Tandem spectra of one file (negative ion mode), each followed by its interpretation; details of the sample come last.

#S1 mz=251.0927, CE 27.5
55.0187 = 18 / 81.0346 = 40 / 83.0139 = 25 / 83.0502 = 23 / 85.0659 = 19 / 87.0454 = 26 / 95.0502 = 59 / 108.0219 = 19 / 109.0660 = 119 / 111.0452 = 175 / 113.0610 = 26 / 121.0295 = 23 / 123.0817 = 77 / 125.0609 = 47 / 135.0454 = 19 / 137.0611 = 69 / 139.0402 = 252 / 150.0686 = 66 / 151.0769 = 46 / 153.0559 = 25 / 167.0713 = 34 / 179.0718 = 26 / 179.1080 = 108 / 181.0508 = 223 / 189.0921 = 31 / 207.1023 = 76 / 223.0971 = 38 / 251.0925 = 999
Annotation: The ion is C13H15O5-.
Annotated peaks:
- m/z 251.0925 C13H15O5- (precursor)
- m/z 223.0971 C12H15O4- (loss of CO)
- m/z 207.1023 C12H15O3- (loss of CO2)
- m/z 189.0921 C12H13O2- (loss of CH2O3)
- m/z 181.0508 C9H9O4- (loss of C4H6O)
- m/z 179.1080 C11H15O2- (loss of C2O3)
- m/z 179.0718 C10H11O3- (loss of C3H4O2)
- m/z 167.0713 C9H11O3- (loss of C4H4O2)
- m/z 153.0559 C8H9O3- (loss of C5H6O2)
- m/z 151.0769 C9H11O2- (loss of C4H4O3)
- m/z 150.0686 C9H10O2-•
- m/z 139.0402 C7H7O3- (loss of C6H8O2)
- m/z 137.0611 C8H9O2- (loss of C5H6O3)
- m/z 135.0454 C8H7O2- (loss of C5H8O3)
- m/z 125.0609 C7H9O2- (loss of C6H6O3)
- m/z 123.0817 C8H11O- (loss of C5H4O4)
- m/z 121.0295 C7H5O2- (loss of C6H10O3)
- m/z 113.0610 C6H9O2- (loss of C7H6O3)
- m/z 111.0452 C6H7O2- (loss of C7H8O3)
- m/z 109.0660 C7H9O- (loss of C6H6O4)
- m/z 95.0502 C6H7O- (loss of C7H8O4)
- m/z 87.0454 C4H7O2- (loss of C9H8O3)
- m/z 85.0659 C5H9O- (loss of C8H6O4)
- m/z 83.0502 C5H7O- (loss of C8H8O4)
- m/z 83.0139 C4H3O2- (loss of C9H12O3)
- m/z 81.0346 C5H5O- (loss of C8H10O4)
- m/z 55.0187 C3H3O- (loss of C10H12O4)

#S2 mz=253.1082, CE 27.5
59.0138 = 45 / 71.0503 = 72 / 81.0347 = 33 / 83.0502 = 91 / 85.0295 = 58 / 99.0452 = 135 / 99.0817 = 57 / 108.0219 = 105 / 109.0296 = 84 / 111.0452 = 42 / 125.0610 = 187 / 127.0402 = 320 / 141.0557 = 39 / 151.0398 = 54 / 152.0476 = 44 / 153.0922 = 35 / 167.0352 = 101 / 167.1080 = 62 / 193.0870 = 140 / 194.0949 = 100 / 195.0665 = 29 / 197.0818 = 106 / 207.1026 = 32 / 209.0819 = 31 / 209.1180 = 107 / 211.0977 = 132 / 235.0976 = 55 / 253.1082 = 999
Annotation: The ion is C13H17O5-.
Annotated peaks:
- m/z 253.1082 C13H17O5- (precursor)
- m/z 235.0976 C13H15O4- (loss of H2O)
- m/z 211.0977 C11H15O4- (loss of C2H2O)
- m/z 209.1180 C12H17O3- (loss of CO2)
- m/z 209.0819 C11H13O4- (loss of C2H4O)
- m/z 207.1026 C12H15O3- (loss of CH2O2)
- m/z 197.0818 C10H13O4- (loss of C3H4O)
- m/z 195.0665 C10H11O4- (loss of C3H6O)
- m/z 194.0949 C11H14O3-•
- m/z 193.0870 C11H13O3- (loss of C2H4O2)
- m/z 167.1080 C10H15O2- (loss of C3H2O3)
- m/z 167.0352 C8H7O4- (loss of C5H10O)
- m/z 153.0922 C9H13O2- (loss of C4H4O3)
- m/z 152.0476 C8H8O3-•
- m/z 151.0398 C8H7O3- (loss of C5H10O2)
- m/z 141.0557 C7H9O3- (loss of C6H8O2)
- m/z 127.0402 C6H7O3- (loss of C7H10O2)
- m/z 125.0610 C7H9O2- (loss of C6H8O3)
- m/z 111.0452 C6H7O2- (loss of C7H10O3)
- m/z 109.0296 C6H5O2- (loss of C7H12O3)
- m/z 108.0219 C6H4O2-•
- m/z 99.0817 C6H11O- (loss of C7H6O4)
- m/z 99.0452 C5H7O2- (loss of C8H10O3)
- m/z 85.0295 C4H5O2- (loss of C9H12O3)
- m/z 83.0502 C5H7O- (loss of C8H10O4)
- m/z 81.0347 C5H5O- (loss of C8H12O4)
- m/z 71.0503 C4H7O- (loss of C9H10O4)
- m/z 59.0138 C2H3O2- (loss of C11H14O3)

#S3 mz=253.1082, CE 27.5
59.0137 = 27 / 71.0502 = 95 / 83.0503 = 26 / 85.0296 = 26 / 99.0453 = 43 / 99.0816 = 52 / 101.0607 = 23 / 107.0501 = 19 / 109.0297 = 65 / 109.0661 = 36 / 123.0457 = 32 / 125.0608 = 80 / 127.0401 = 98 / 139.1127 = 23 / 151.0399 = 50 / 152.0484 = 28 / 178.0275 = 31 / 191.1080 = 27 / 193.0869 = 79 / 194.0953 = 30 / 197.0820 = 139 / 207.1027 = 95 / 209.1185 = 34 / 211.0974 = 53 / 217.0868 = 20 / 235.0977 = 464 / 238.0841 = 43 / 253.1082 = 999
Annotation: The ion is C13H17O5-.
Annotated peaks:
- m/z 253.1082 C13H17O5- (precursor)
- m/z 235.0977 C13H15O4- (loss of H2O)
- m/z 217.0868 C13H13O3- (loss of 2 H2O)
- m/z 211.0974 C11H15O4- (loss of C2H2O)
- m/z 209.1185 C12H17O3- (loss of CO2)
- m/z 207.1027 C12H15O3- (loss of CH2O2)
- m/z 197.0820 C10H13O4- (loss of C3H4O)
- m/z 193.0869 C11H13O3- (loss of C2H4O2)
- m/z 191.1080 C12H15O2- (loss of CH2O3)
- m/z 151.0399 C8H7O3- (loss of C5H10O2)
- m/z 139.1127 C9H15O- (loss of C4H2O4)
- m/z 127.0401 C6H7O3- (loss of C7H10O2)
- m/z 125.0608 C7H9O2- (loss of C6H8O3)
- m/z 123.0457 C7H7O2- (loss of C6H10O3)
- m/z 109.0661 C7H9O- (loss of C6H8O4)
- m/z 109.0297 C6H5O2- (loss of C7H12O3)
- m/z 107.0501 C7H7O- (loss of C6H10O4)
- m/z 101.0607 C5H9O2- (loss of C8H8O3)
- m/z 99.0816 C6H11O- (loss of C7H6O4)
- m/z 99.0453 C5H7O2- (loss of C8H10O3)
- m/z 85.0296 C4H5O2- (loss of C9H12O3)
- m/z 83.0503 C5H7O- (loss of C8H10O4)
- m/z 71.0502 C4H7O- (loss of C9H10O4)
- m/z 59.0137 C2H3O2- (loss of C11H14O3)

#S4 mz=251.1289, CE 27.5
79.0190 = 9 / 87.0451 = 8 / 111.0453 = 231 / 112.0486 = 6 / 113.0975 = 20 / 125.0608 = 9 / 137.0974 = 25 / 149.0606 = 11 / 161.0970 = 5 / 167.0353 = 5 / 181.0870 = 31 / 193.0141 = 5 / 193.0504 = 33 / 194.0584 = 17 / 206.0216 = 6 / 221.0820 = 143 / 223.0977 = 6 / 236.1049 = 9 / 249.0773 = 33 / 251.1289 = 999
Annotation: The ion is C14H19O4-.
Annotated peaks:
- m/z 251.1289 C14H19O4- (precursor)
- m/z 221.0820 C12H13O4- (loss of C2H6)
- m/z 193.0504 C10H9O4- (loss of C4H10)
- m/z 181.0870 C10H13O3- (loss of C4H6O)
- m/z 149.0606 C9H9O2- (loss of C5H10O2)
- m/z 137.0974 C9H13O- (loss of C5H6O3)
- m/z 113.0975 C7H13O- (loss of C7H6O3)
- m/z 111.0453 C6H7O2- (loss of C8H12O2)

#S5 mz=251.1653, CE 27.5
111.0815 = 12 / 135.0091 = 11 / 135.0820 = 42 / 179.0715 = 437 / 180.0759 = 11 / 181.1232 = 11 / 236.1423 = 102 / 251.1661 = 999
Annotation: C15H23O3-; most likely C15H24O3 as [M-H]-. No structure assigned.
Annotated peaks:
- m/z 251.1661 C15H23O3- (precursor)
- m/z 236.1423 C14H20O3-•
- m/z 179.0715 C10H11O3- (loss of C5H12)
- m/z 135.0820 C9H11O- (loss of C6H12O2)

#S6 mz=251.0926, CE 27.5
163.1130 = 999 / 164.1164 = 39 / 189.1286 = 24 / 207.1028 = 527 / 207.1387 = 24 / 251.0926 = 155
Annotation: The ion is C13H15O5-.
Annotated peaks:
- m/z 251.0926 C13H15O5- (precursor)
- m/z 207.1028 C12H15O3- (loss of CO2)
- m/z 163.1130 C11H15O- (loss of C2O4)

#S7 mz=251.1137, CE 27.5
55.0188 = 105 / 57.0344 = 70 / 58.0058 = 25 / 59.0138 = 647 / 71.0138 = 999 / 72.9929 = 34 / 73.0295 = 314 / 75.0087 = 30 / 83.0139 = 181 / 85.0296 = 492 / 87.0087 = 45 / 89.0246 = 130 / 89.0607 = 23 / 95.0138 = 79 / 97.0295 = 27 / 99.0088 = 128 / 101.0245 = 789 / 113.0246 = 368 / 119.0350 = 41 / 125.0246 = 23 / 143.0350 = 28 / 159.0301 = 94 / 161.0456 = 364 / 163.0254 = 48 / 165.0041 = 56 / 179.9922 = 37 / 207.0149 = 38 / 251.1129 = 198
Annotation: C10H19O7-; most likely C10H20O7 as [M-H]-. No structure assigned.
Annotated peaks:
- m/z 251.1129 C10H19O7- (precursor)
- m/z 165.0041 C4H5O7- (loss of C6H14)
- m/z 163.0254 C5H7O6- (loss of C5H12O)
- m/z 161.0456 C6H9O5- (loss of C4H10O2)
- m/z 119.0350 C4H7O4- (loss of C6H12O3)
- m/z 113.0246 C5H5O3- (loss of C5H14O4)
- m/z 101.0245 C4H5O3- (loss of C6H14O4)
- m/z 99.0088 C4H3O3- (loss of C6H16O4)
- m/z 95.0138 C5H3O2- (loss of C5H16O5)
- m/z 89.0246 C3H5O3- (loss of C7H14O4)
- m/z 87.0087 C3H3O3- (loss of C7H16O4)
- m/z 85.0296 C4H5O2- (loss of C6H14O5)
- m/z 83.0139 C4H3O2- (loss of C6H16O5)
- m/z 73.0295 C3H5O2- (loss of C7H14O5)
- m/z 71.0138 C3H3O2- (loss of C7H16O5)
- m/z 59.0138 C2H3O2- (loss of C8H16O5)
- m/z 57.0344 C3H5O- (loss of C7H14O6)
- m/z 55.0188 C3H3O- (loss of C7H16O6)

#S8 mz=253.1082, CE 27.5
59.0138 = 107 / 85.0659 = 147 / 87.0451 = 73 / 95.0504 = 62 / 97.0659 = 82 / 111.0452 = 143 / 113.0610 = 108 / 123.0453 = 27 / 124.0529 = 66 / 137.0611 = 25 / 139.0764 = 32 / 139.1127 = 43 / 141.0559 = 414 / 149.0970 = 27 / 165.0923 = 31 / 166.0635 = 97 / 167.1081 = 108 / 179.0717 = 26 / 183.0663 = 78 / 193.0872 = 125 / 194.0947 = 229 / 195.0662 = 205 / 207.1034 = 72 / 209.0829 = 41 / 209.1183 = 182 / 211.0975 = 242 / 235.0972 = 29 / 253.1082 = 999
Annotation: The ion is C13H17O5-.
Annotated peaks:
- m/z 253.1082 C13H17O5- (precursor)
- m/z 235.0972 C13H15O4- (loss of H2O)
- m/z 211.0975 C11H15O4- (loss of C2H2O)
- m/z 209.1183 C12H17O3- (loss of CO2)
- m/z 209.0829 C11H13O4- (loss of C2H4O)
- m/z 207.1034 C12H15O3- (loss of CH2O2)
- m/z 195.0662 C10H11O4- (loss of C3H6O)
- m/z 194.0947 C11H14O3-•
- m/z 193.0872 C11H13O3- (loss of C2H4O2)
- m/z 183.0663 C9H11O4- (loss of C4H6O)
- m/z 179.0717 C10H11O3- (loss of C3H6O2)
- m/z 167.1081 C10H15O2- (loss of C3H2O3)
- m/z 166.0635 C9H10O3-•
- m/z 165.0923 C10H13O2- (loss of C3H4O3)
- m/z 149.0970 C10H13O- (loss of C3H4O4)
- m/z 141.0559 C7H9O3- (loss of C6H8O2)
- m/z 139.1127 C9H15O- (loss of C4H2O4)
- m/z 139.0764 C8H11O2- (loss of C5H6O3)
- m/z 137.0611 C8H9O2- (loss of C5H8O3)
- m/z 124.0529 C7H8O2-•
- m/z 123.0453 C7H7O2- (loss of C6H10O3)
- m/z 113.0610 C6H9O2- (loss of C7H8O3)
- m/z 111.0452 C6H7O2- (loss of C7H10O3)
- m/z 97.0659 C6H9O- (loss of C7H8O4)
- m/z 95.0504 C6H7O- (loss of C7H10O4)
- m/z 87.0451 C4H7O2- (loss of C9H10O3)
- m/z 85.0659 C5H9O- (loss of C8H8O4)
- m/z 59.0138 C2H3O2- (loss of C11H14O3)

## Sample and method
Organism listed for the study: Callistemon rigidus
MS platform: Q Exactive
Project: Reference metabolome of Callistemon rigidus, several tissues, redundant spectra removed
